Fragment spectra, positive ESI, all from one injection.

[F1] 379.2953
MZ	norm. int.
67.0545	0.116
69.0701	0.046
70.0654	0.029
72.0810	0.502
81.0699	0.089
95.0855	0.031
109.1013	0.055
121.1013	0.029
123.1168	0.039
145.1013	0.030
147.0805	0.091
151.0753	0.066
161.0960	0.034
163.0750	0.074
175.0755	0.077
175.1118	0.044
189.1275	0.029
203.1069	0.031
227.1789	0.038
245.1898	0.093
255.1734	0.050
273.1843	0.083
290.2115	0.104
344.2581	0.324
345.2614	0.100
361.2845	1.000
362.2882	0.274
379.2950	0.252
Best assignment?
C22H39N2O3+; most likely C22H38N2O3 as [M+H]+. No structure assigned. Estimated probability 0.89. RT = 234 s.
Fragment ions: 67.0545 C5H7+; 69.0701 C5H9+; 72.0810 C4H10N+; 81.0699 C6H9+; 109.1013 C8H13+; 147.0805 C10H11O+; 151.0753 C9H11O2+; 163.0750 C10H11O2+; 175.0755 C11H11O2+; 175.1118 C12H15O+; 245.1898 C17H25O+ (loss of C5H14N2O2); 290.2115 C18H28NO2+ (loss of C4H11NO); 344.2581 C22H34NO2+ (loss of H2O + NH3); 361.2845 C22H37N2O2+ (loss of H2O); 379.2950 C22H39N2O3+ (precursor)

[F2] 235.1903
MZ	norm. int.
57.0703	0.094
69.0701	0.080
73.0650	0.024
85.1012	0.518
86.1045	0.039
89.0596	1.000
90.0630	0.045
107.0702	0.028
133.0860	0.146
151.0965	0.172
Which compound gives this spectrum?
Ion formula C12H27O4+; adduct and structure open. Likely class: Organooxygen compounds. Estimated probability 1.00. RT = 235 s.
Fragment ions: 57.0703 C4H9+ (loss of C8H18O4); 69.0701 C5H9+ (loss of C7H18O4); 85.1012 C6H13+ (loss of C6H14O4); 89.0596 C4H9O2+ (loss of C8H18O2); 133.0860 C6H13O3+ (loss of C6H14O); 151.0965 C6H15O4+ (loss of C6H12)

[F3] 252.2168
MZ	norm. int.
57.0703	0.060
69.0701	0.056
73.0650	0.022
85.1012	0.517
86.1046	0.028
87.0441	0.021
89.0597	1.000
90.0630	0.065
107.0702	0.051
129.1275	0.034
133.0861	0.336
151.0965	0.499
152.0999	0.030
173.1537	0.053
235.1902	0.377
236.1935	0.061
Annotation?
C12H30NO4+; most likely C12H26O4 as [M+NH4]+. No structure assigned. Likely class: Organooxygen compounds. Estimated probability 0.98. RT = 236 s.
Fragment ions: 57.0703 C4H9+ (loss of C8H21NO4); 69.0701 C5H9+ (loss of C7H21NO4); 85.1012 C6H13+ (loss of C6H17NO4); 89.0597 C4H9O2+ (loss of C8H21NO2); 107.0702 C4H11O3+ (loss of C8H19NO); 133.0861 C6H13O3+ (loss of C6H17NO); 151.0965 C6H15O4+ (loss of C6H15N); 173.1537 C10H21O2+ (loss of C2H9NO2); 235.1902 C12H27O4+ (loss of NH3)
Chance of each structure for C12H26O4 [M+NH4]+: 2-[2-(2-hexoxyethoxy)ethoxy]ethanol, CCCCCCOCCOCCOCCO, p=0.43; 2-[2-[2-(4-methylpentoxy)ethoxy]ethoxy]ethanol, CC(C)CCCOCCOCCOCCO, p=0.16; other, p=0.41

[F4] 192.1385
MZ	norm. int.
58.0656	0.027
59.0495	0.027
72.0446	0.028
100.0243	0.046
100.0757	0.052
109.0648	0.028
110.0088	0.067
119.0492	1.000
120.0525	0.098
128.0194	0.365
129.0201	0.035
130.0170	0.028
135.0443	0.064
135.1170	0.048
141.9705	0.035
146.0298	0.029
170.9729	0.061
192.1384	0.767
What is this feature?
Ion formula C12H18NO+; adduct and structure open. Likely class: Benzene and substituted derivatives. Estimated probability 1.00. RT = 238 s.
Fragment ions: 100.0757 C5H10NO+ (loss of C7H8); 119.0492 C8H7O+ (loss of C4H11N); 135.1170 C10H15+ (loss of C2H3NO); 192.1384 C12H18NO+ (precursor)

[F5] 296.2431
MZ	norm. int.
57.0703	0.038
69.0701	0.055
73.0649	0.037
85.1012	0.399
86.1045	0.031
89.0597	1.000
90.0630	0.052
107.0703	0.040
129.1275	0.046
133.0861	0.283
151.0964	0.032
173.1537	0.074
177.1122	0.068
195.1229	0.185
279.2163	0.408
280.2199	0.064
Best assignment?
C14H34NO5+; most likely C14H30O5 as [M+NH4]+. No structure assigned. Likely class: Organooxygen compounds. Estimated probability 0.99. RT = 239 s.
Fragment ions: 69.0701 C5H9+; 85.1012 C6H13+; 89.0597 C4H9O2+; 107.0703 C4H11O3+ (loss of C10H23NO2); 129.1275 C8H17O+ (loss of C6H17NO4); 133.0861 C6H13O3+ (loss of C8H21NO2); 195.1229 C8H19O5+ (loss of C6H15N); 279.2163 C14H31O5+ (loss of NH3)
Chance of each structure for C14H30O5 [M+NH4]+: 2-[2-[2-[2-(4-methylpentoxy)ethoxy]ethoxy]ethoxy]ethanol, CC(C)CCCOCCOCCOCCOCCO, p=0.12; 2-[2-[2-[2-(3-methylpentoxy)ethoxy]ethoxy]ethoxy]ethanol, CCC(C)CCOCCOCCOCCOCCO, p=0.05; 2-[2-[2-(2-hexoxyethoxy)ethoxy]ethoxy]ethanol, CCCCCCOCCOCCOCCOCCO (in silico), p=0.04; other, p=0.79

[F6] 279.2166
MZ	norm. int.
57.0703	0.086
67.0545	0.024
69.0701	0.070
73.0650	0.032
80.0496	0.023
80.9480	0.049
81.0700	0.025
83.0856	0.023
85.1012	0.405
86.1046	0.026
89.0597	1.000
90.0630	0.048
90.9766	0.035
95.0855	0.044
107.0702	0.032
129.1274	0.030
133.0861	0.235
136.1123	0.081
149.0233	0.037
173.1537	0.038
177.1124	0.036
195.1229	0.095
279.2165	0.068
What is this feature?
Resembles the [M+H]+ spectrum of Tetraethyleneglycol monobutyl ether (CCCCOCCOCCOCCOCCO, m/z 251.1853); the precursor differs by +C2H4. Ion C14H31O5+, neutral C14H30O5. The scaffold is a hypothesis. Possibly an in-source product of F5. RT = 239 s.
Fragment ions: 57.0703 C4H9+; 73.0650 C4H9O+; 83.0856 C6H11+ (loss of C8H20O5); 85.1012 C6H13+ (loss of C8H18O5); 89.0597 C4H9O2+ (loss of C10H22O3); 107.0702 C4H11O3+ (loss of C10H20O2); 129.1274 C8H17O+ (loss of C6H14O4); 133.0861 C6H13O3+ (loss of C8H18O2); 173.1537 C10H21O2+ (loss of C4H10O3); 177.1124 C8H17O4+ (loss of C6H14O); 195.1229 C8H19O5+ (loss of C6H12); 279.2165 C14H31O5+ (precursor)

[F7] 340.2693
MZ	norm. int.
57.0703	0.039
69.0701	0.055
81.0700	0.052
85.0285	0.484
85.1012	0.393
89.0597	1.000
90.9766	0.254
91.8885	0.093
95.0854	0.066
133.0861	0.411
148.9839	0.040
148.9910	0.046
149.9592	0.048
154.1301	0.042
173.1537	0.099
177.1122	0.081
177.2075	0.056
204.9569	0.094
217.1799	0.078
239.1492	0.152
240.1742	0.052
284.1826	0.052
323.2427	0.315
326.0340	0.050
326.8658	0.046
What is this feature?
C16H38NO6+; most likely C16H34O6 as [M+NH4]+. No structure assigned. Likely class: Organooxygen compounds. Estimated probability 0.97. RT = 242 s.
Fragment ions: 69.0701 C5H9+; 81.0700 C6H9+; 85.0285 C4H5O2+; 85.1012 C6H13+; 89.0597 C4H9O2+; 95.0854 C7H11+; 133.0861 C6H13O3+; 173.1537 C10H21O2+ (loss of C6H17NO4); 177.1122 C8H17O4+ (loss of C8H21NO2); 239.1492 C10H23O6+ (loss of C6H15N); 323.2427 C16H35O6+ (loss of NH3)
Chance of each structure for C16H34O6 [M+NH4]+: CCC(C)CCOCCOCCOCCOCCOCCO, p=0.24; CC(C)CCCOCCOCCOCCOCCOCCO, p=0.15; 2-[2-[2-[2-(2-hexoxyethoxy)ethoxy]ethoxy]ethoxy]ethanol, CCCCCCOCCOCCOCCOCCOCCO, p=0.10; CCCC(C)COCCOCCOCCOCCOCCO, p=0.04; other, p=0.47

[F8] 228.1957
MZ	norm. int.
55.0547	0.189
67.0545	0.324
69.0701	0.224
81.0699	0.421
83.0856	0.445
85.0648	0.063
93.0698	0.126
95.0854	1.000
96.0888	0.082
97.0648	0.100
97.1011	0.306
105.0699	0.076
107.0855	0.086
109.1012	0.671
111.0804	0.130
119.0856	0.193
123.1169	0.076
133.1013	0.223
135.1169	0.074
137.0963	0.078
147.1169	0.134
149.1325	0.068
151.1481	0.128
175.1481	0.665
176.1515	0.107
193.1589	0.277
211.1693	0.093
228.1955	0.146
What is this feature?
Ion formula C13H26NO2+; adduct and structure open. Likely class: Fatty Acyls. Estimated probability 1.00. RT = 248 s.
Fragment ions: 55.0547 C4H7+ (loss of C9H19NO2); 67.0545 C5H7+ (loss of C8H19NO2); 69.0701 C5H9+ (loss of C8H17NO2); 81.0699 C6H9+ (loss of C7H17NO2); 83.0856 C6H11+ (loss of C7H15NO2); 85.0648 C5H9O+ (loss of C8H17NO); 93.0698 C7H9+ (loss of C6H17NO2); 95.0854 C7H11+ (loss of C6H15NO2); 97.0648 C6H9O+ (loss of C7H17NO); 97.1011 C7H13+ (loss of C6H13NO2); 105.0699 C8H9+ (loss of C5H17NO2); 107.0855 C8H11+ (loss of C5H15NO2); 109.1012 C8H13+ (loss of C5H13NO2); 111.0804 C7H11O+ (loss of C6H15NO); 119.0856 C9H11+ (loss of C4H15NO2); 123.1169 C9H15+ (loss of C4H11NO2); 133.1013 C10H13+ (loss of C3H13NO2); 135.1169 C10H15+ (loss of C3H11NO2); 147.1169 C11H15+ (loss of C2H11NO2); 149.1325 C11H17+ (loss of C2H9NO2); 151.1481 C11H19+ (loss of C2H7NO2); 175.1481 C13H19+ (loss of 2 H2O + NH3); 193.1589 C13H21O+ (loss of H2O + NH3); 211.1693 C13H23O2+ (loss of NH3); 228.1955 C13H26NO2+ (precursor)

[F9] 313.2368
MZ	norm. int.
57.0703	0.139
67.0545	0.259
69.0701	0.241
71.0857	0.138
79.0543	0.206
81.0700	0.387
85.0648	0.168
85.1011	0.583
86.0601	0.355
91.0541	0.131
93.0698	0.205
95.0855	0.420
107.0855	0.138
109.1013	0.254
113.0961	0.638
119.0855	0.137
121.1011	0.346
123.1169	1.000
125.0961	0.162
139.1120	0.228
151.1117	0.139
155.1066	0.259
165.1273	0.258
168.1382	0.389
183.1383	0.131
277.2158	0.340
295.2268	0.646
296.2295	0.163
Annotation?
Ion formula C18H33O4+; adduct and structure open. Estimated probability 0.97. RT = 248 s.
Fragment ions: 57.0703 C4H9+; 67.0545 C5H7+; 69.0701 C5H9+; 71.0857 C5H11+; 79.0543 C6H7+; 81.0700 C6H9+; 85.0648 C5H9O+; 85.1011 C6H13+; 91.0541 C7H7+; 93.0698 C7H9+; 95.0855 C7H11+; 107.0855 C8H11+; 109.1013 C8H13+; 113.0961 C7H13O+; 119.0855 C9H11+ (loss of C9H22O4); 121.1011 C9H13+ (loss of C9H20O4); 123.1169 C9H15+ (loss of C9H18O4); 125.0961 C8H13O+ (loss of C10H20O3); 139.1120 C9H15O+ (loss of C9H18O3); 151.1117 C10H15O+ (loss of C8H18O3); 155.1066 C9H15O2+ (loss of C9H18O2); 165.1273 C11H17O+ (loss of C7H16O3); 183.1383 C11H19O2+ (loss of C7H14O2); 277.2158 C18H29O2+ (loss of 2 H2O); 295.2268 C18H31O3+ (loss of H2O)
Chance of each structure for C18H32O4 [M+H]+: 10,12-dioxooctadecanoic acid, CCCCCCC(=O)CC(=O)CCCCCCCCC(=O)O, p=0.25; other, p=0.75

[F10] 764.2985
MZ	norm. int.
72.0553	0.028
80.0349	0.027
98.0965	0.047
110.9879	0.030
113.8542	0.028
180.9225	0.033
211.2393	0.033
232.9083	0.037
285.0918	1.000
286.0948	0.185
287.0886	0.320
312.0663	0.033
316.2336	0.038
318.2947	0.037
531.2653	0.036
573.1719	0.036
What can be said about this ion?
Unknown. RT = 250 s

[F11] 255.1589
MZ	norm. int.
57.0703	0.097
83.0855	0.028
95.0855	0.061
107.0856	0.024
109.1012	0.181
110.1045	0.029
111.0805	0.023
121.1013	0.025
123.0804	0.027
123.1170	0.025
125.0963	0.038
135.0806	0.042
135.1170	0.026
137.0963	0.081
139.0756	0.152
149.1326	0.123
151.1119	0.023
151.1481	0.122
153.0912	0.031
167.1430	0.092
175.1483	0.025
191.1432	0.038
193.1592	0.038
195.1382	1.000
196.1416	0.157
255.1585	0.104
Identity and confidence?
Ion formula C14H23O4+; adduct and structure open. Estimated probability 0.99. RT = 253 s.
Fragment ions: 57.0703 C4H9+ (loss of C10H14O4); 95.0855 C7H11+ (loss of C7H12O4); 109.1012 C8H13+ (loss of C6H10O4); 135.0806 C9H11O+ (loss of C5H12O3); 137.0963 C9H13O+ (loss of C5H10O3); 139.0756 C8H11O2+ (loss of C6H12O2); 149.1326 C11H17+ (loss of C3H6O4); 151.1481 C11H19+ (loss of C3H4O4); 167.1430 C11H19O+ (loss of C3H4O3); 195.1382 C12H19O2+ (loss of C2H4O2); 255.1585 C14H23O4+ (precursor)

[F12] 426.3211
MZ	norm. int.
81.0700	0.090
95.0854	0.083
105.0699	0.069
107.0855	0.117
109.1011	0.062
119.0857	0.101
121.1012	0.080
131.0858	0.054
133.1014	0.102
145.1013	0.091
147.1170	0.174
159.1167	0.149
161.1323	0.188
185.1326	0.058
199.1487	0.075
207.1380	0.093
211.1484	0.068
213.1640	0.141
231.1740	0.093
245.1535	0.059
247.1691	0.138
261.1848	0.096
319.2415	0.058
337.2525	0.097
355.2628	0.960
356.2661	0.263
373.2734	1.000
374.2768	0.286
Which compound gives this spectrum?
[M+NH4]+ of cholic acid (C24H40O5); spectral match. CC(CCC(=O)O)C1CCC2C3C(O)CC4CC(O)CCC4(C)C3CC(O)C12C. Belongs to Lipids and lipid-like molecules / Steroids and steroid derivatives. RT = 254 s.
Fragment ions: 81.0700 C6H9+; 95.0854 C7H11+; 105.0699 C8H9+; 107.0855 C8H11+; 119.0857 C9H11+; 121.1012 C9H13+; 131.0858 C10H11+; 133.1014 C10H13+; 145.1013 C11H13+; 147.1170 C11H15+; 159.1167 C12H15+; 161.1323 C12H17+; 185.1326 C14H17+; 199.1487 C15H19+; 213.1640 C16H21+; 337.2525 C24H33O+ (loss of H11NO4); 355.2628 C24H35O2+ (loss of H9NO3); 373.2734 C24H37O3+ (loss of 2 H2O + NH3)

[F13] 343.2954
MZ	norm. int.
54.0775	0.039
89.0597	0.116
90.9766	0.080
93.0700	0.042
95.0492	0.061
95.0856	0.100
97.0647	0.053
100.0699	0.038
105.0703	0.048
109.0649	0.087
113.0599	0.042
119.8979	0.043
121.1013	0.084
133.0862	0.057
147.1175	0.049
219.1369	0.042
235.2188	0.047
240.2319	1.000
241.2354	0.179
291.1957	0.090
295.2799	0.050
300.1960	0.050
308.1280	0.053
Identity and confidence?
Ion formula C19H39N2O3+; adduct and structure open. Likely class: Carboxylic acids and derivatives. Estimated probability 1.00. RT = 255 s.
Fragment ions: 93.0700 C7H9+; 95.0492 C6H7O+; 95.0856 C7H11+; 97.0647 C6H9O+; 105.0703 C8H9+; 109.0649 C7H9O+; 113.0599 C6H9O2+; 121.1013 C9H13+; 147.1175 C11H15+ (loss of C8H24N2O3); 240.2319 C15H30NO+ (loss of C4H9NO2)

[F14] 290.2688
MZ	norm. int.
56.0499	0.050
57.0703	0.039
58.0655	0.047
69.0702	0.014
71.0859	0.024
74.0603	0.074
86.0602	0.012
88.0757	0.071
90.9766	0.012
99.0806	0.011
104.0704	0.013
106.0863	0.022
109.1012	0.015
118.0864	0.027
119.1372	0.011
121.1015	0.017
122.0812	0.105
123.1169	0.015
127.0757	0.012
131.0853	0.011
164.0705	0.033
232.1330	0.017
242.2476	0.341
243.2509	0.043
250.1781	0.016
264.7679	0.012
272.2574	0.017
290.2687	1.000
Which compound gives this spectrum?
Ion formula C16H36NO3+; adduct and structure open. Likely class: Organonitrogen compounds. Estimated probability 0.99. RT = 256 s.
Fragment ions: 56.0499 C3H6N+; 57.0703 C4H9+; 58.0655 C3H8N+; 71.0859 C5H11+; 74.0603 C3H8NO+; 88.0757 C4H10NO+; 106.0863 C4H12NO2+ (loss of C12H24O); 109.1012 C8H13+ (loss of C8H23NO3); 118.0864 C5H12NO2+ (loss of C11H24O); 121.1015 C9H13+ (loss of C7H23NO3); 122.0812 C4H12NO3+ (loss of C12H24); 123.1169 C9H15+ (loss of C7H21NO3); 242.2476 C15H32NO+ (loss of CH4O2); 290.2687 C16H36NO3+ (precursor)

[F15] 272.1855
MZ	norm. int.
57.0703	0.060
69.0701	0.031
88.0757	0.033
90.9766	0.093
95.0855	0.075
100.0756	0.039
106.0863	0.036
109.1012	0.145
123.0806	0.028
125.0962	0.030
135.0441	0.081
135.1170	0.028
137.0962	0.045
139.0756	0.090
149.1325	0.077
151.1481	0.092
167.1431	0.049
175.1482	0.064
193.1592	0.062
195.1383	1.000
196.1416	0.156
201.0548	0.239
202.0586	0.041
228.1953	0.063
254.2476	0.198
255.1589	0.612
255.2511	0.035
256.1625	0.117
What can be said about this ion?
C14H26NO4+; most likely C14H22O4 as [M+NH4]+. No structure assigned. Estimated probability 0.95. RT = 256 s.
Fragment ions: 57.0703 C4H9+; 95.0855 C7H11+ (loss of C7H15NO4); 109.1012 C8H13+ (loss of C6H13NO4); 135.0441 C8H7O2+ (loss of C6H19NO2); 137.0962 C9H13O+ (loss of C5H13NO3); 139.0756 C8H11O2+ (loss of C6H15NO2); 149.1325 C11H17+ (loss of C3H9NO4); 151.1481 C11H19+ (loss of C3H7NO4); 167.1431 C11H19O+ (loss of C3H7NO3); 175.1482 C13H19+ (loss of CH7NO4); 193.1592 C13H21O+ (loss of CH5NO3); 195.1383 C12H19O2+ (loss of C2H7NO2); 228.1953 C13H26NO2+ (loss of CO2); 255.1589 C14H23O4+ (loss of NH3)
Chance of each structure for C14H22O4 [M+NH4]+: CCC1(C(C)C)OC(=O)C(=C(C)OC(C)=O)C1C, p=0.16; CC(C)(C)CC(C)(C)C1=CC(=O)OC1CC(=O)O, p=0.06; CCC1(CC)OC(=O)C(=C(C)OC(C)=O)C1(C)C, p=0.05; other, p=0.73

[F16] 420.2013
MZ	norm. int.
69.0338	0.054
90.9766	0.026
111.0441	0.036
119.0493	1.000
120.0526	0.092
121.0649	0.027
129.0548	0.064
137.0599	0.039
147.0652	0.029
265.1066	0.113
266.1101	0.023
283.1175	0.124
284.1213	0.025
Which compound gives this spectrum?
C22H30NO7+; most likely C22H26O7 as [M+NH4]+. No structure assigned. Likely class: Benzene and substituted derivatives. Estimated probability 0.97. RT = 258 s.
Fragment ions: 69.0338 C4H5O+; 119.0493 C8H7O+; 129.0548 C6H9O3+; 265.1066 C14H17O5+ (loss of C8H13NO2); 283.1175 C14H19O6+ (loss of C8H11NO)

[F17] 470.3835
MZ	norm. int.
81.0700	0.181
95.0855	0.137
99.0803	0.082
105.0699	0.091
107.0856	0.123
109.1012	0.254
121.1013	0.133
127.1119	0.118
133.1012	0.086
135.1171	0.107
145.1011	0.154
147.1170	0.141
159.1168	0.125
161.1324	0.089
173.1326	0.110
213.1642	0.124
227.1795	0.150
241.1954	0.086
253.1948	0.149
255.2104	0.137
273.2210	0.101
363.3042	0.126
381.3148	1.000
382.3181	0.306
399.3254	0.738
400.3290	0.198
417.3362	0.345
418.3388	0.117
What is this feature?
C27H52NO5+; most likely C27H48O5 as [M+NH4]+. No structure assigned. Likely class: Steroids and steroid derivatives. Estimated probability 0.99. RT = 260 s.
Fragment ions: 81.0700 C6H9+; 95.0855 C7H11+; 99.0803 C6H11O+; 105.0699 C8H9+; 107.0856 C8H11+; 109.1012 C8H13+; 121.1013 C9H13+; 127.1119 C8H15O+; 133.1012 C10H13+; 135.1171 C10H15+; 145.1011 C11H13+; 147.1170 C11H15+; 159.1168 C12H15+; 161.1324 C12H17+; 173.1326 C13H17+; 213.1642 C16H21+; 227.1795 C17H23+; 241.1954 C18H25+; 253.1948 C19H25+; 255.2104 C19H27+; 381.3148 C27H41O+ (loss of H11NO4); 399.3254 C27H43O2+ (loss of H9NO3); 417.3362 C27H45O3+ (loss of 2 H2O + NH3)
Chance of each structure for C27H48O5 [M+NH4]+: 5beta-Bufol, CC(CCCC(C)(O)CO)C1CCC2C3C(O)CC4CC(O)CCC4(C)C3CC(O)C12C, p=0.14; 5b-Cholestane-3a,7a,12a,24,25-pentol, CC(CCC(O)C(C)(C)O)C1CCC2C3C(O)CC4CC(O)CCC4(C)C3CC(O)C12C, p=0.08; 5b-Cholestane-3a,7a,12a,23R,25-pentol, CC(CC(O)CC(C)(C)O)C1CCC2C3C(O)CC4CC(O)CCC4(C)C3CC(O)C12C, p=0.05; 5beta-cholestane-3alpha,7alpha,12alpha,24,26-pentol, CC(CO)C(O)CCC(C)C1CCC2C3C(O)CC4CC(O)CCC4(C)C3CC(O)C12C, p=0.04; other, p=0.69

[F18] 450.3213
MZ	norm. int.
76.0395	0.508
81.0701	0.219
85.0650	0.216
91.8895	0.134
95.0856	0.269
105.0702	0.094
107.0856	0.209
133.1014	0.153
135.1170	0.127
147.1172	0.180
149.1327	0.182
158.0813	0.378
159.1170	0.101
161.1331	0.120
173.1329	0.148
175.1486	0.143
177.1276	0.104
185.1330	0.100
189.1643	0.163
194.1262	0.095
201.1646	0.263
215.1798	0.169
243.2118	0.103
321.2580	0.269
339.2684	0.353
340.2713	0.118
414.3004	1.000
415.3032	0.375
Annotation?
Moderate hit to Glycoursodeoxycholic acid, O=C(CCC(C)C1CCC2C3C(O)CC4CC(O)CCC4(C)C3CCC12C)NCC(=O)O; C26H43NO5 as [M+H]+. The formula is firmer than the structure. Alternative with the same formula: glycodeoxycholic acid (CC(CCC(=O)NCC(=O)O)C1CCC2C3CCC4CC(O)CCC4(C)C3CC(O)C12C). (Steroids and steroid derivatives). RT = 262 s.
Fragment ions: 76.0395 C2H6NO2+; 81.0701 C6H9+; 85.0650 C5H9O+; 95.0856 C7H11+; 105.0702 C8H9+; 107.0856 C8H11+; 133.1014 C10H13+; 135.1170 C10H15+; 147.1172 C11H15+; 149.1327 C11H17+; 158.0813 C7H12NO3+; 159.1170 C12H15+; 161.1331 C12H17+; 173.1329 C13H17+; 175.1486 C13H19+; 177.1276 C12H17O+; 185.1330 C14H17+; 189.1643 C14H21+; 201.1646 C15H21+; 215.1798 C16H23+; 243.2118 C18H27+; 321.2580 C24H33+ (loss of C2H11NO5); 339.2684 C24H35O+ (loss of C2H9NO4); 414.3004 C26H40NO3+ (loss of 2 H2O)

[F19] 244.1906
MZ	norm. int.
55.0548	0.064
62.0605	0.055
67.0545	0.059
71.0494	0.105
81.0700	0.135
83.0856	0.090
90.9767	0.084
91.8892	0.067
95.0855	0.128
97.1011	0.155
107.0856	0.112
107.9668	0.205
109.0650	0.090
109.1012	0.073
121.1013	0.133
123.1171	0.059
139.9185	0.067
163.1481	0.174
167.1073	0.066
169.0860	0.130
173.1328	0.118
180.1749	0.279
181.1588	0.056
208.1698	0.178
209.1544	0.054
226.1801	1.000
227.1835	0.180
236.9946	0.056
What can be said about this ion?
C13H26NO3+; most likely C13H25NO3 as [M+H]+. No structure assigned. Likely class: Fatty Acyls. Estimated probability 0.94. RT = 265 s.
Fragment ions: 55.0548 C4H7+ (loss of C9H19NO3); 62.0605 C2H8NO+ (loss of C11H18O2); 67.0545 C5H7+ (loss of C8H19NO3); 71.0494 C4H7O+ (loss of C9H19NO2); 81.0700 C6H9+ (loss of C7H17NO3); 83.0856 C6H11+ (loss of C7H15NO3); 95.0855 C7H11+ (loss of C6H15NO3); 97.1011 C7H13+ (loss of C6H13NO3); 107.0856 C8H11+ (loss of C5H15NO3); 109.0650 C7H9O+ (loss of C6H17NO2); 109.1012 C8H13+ (loss of C5H13NO3); 121.1013 C9H13+ (loss of C4H13NO3); 123.1171 C9H15+ (loss of C4H11NO3); 163.1481 C12H19+ (loss of CH7NO3); 167.1073 C10H15O2+ (loss of C3H11NO); 173.1328 C13H17+ (loss of H9NO3); 180.1749 C12H22N+ (loss of CH2O2 + H2O); 181.1588 C12H21O+ (loss of CH5NO2); 208.1698 C13H22NO+ (loss of 2 H2O); 209.1544 C13H21O2+ (loss of H2O + NH3); 226.1801 C13H24NO2+ (loss of H2O)
Chance of each structure for C13H25NO3 [M+H]+: 13-amino-13-oxotridecanoic acid, NC(=O)CCCCCCCCCCCC(=O)O (in silico), p=0.13; N-Undecanoylglycine, CCCCCCCCCCC(=O)NCC(=O)O, p=0.05; other, p=0.82

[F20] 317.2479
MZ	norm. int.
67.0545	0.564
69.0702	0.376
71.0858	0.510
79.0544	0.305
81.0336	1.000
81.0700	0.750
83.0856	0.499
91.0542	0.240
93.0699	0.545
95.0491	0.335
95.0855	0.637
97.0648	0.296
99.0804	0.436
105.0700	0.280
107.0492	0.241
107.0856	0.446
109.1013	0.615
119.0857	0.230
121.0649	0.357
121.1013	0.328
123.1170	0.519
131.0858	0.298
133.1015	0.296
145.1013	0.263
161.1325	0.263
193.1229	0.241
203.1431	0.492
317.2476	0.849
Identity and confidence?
Ion formula C21H33O2+; adduct and structure open. Estimated probability 0.99. RT = 265 s.
Fragment ions: 67.0545 C5H7+; 69.0702 C5H9+; 71.0858 C5H11+; 79.0544 C6H7+; 81.0336 C5H5O+; 81.0700 C6H9+; 83.0856 C6H11+; 91.0542 C7H7+; 93.0699 C7H9+; 95.0491 C6H7O+; 95.0855 C7H11+; 97.0648 C6H9O+; 99.0804 C6H11O+; 105.0700 C8H9+; 107.0492 C7H7O+; 107.0856 C8H11+; 109.1013 C8H13+; 119.0857 C9H11+ (loss of C12H22O2); 121.0649 C8H9O+ (loss of C13H24O); 121.1013 C9H13+ (loss of C12H20O2); 123.1170 C9H15+ (loss of C12H18O2); 131.0858 C10H11+ (loss of C11H22O2); 133.1015 C10H13+ (loss of C11H20O2); 145.1013 C11H13+ (loss of C10H20O2); 161.1325 C12H17+ (loss of C9H16O2); 193.1229 C12H17O2+ (loss of C9H16); 203.1431 C14H19O+ (loss of C7H14O); 317.2476 C21H33O2+ (precursor)
Chance of each structure for C21H32O2 [M+H]+: CCCCCC(=O)C=CC=CCCCCCCCc1ccco1 (in silico), p=0.11; other, p=0.89

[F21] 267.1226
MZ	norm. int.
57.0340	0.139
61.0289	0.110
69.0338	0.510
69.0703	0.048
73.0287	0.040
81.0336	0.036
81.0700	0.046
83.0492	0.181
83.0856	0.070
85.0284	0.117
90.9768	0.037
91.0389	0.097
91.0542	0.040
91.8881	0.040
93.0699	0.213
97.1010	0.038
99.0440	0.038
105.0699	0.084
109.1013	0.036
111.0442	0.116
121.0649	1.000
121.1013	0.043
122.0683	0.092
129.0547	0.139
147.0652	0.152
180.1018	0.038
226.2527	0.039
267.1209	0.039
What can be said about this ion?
Ion formula C14H19O5+; adduct and structure open. Estimated probability 1.00. RT = 265 s.
Fragment ions: 57.0340 C3H5O+; 61.0289 C2H5O2+; 69.0338 C4H5O+ (loss of C10H14O4); 69.0703 C5H9+ (loss of C9H10O5); 73.0287 C3H5O2+ (loss of C11H14O3); 81.0700 C6H9+ (loss of C8H10O5); 83.0492 C5H7O+ (loss of C9H12O4); 83.0856 C6H11+ (loss of C8H8O5); 85.0284 C4H5O2+ (loss of C10H14O3); 91.0389 C3H7O3+ (loss of C11H12O2); 91.0542 C7H7+ (loss of C7H12O5); 93.0699 C7H9+ (loss of C7H10O5); 105.0699 C8H9+ (loss of C6H10O5); 111.0442 C6H7O2+ (loss of C8H12O3); 121.0649 C8H9O+ (loss of C6H10O4); 121.1013 C9H13+ (loss of C5H6O5); 129.0547 C6H9O3+ (loss of C8H10O2); 147.0652 C6H11O4+ (loss of C8H8O); 267.1209 C14H19O5+ (precursor)
Chance of each structure for C14H20O6 [M+H-H2O]+: Cc1ccc(C2OC(CO)C(O)C(C(O)CO)O2)cc1, p=0.06; Cc1ccc(C2OCC(O)C(C(O)C(O)CO)O2)cc1, p=0.06; other, p=0.88

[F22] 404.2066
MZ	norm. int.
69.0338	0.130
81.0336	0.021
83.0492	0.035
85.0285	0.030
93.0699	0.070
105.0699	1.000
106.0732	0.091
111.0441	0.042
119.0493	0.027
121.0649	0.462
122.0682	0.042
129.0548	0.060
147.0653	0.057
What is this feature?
C22H30NO6+; most likely C22H26O6 as [M+NH4]+. No structure assigned. Estimated probability 0.98. RT = 265 s.
Fragment ions: 69.0338 C4H5O+; 93.0699 C7H9+; 105.0699 C8H9+; 111.0441 C6H7O2+; 121.0649 C8H9O+; 129.0548 C6H9O3+; 147.0653 C6H11O4+
Chance of each structure for C22H26O6 [M+NH4]+: Cc1ccc(C2OC3COC(c4ccc(C)cc4)OC3C(C(O)CO)O2)cc1, p=0.47; Cc1ccc(C2OCC(C(O)C(O)C3COC(c4ccc(C)cc4)O3)O2)cc1, p=0.09; Cc1ccccc1C1OC2COC(c3ccccc3C)OC2C(C(O)CO)O1, p=0.04; Cc1ccc(C2OCC(C3OC(c4ccc(C)cc4)OC3C(O)CO)O2)cc1, p=0.03; other, p=0.37

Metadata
Organism: Homo sapiens
Mass spectrometer: Q Exactive
Run details: clinical group: schizophrenia; material: stool; method: positive mode, Q Exactive
Title: Schizophrenia and aging study
Accession: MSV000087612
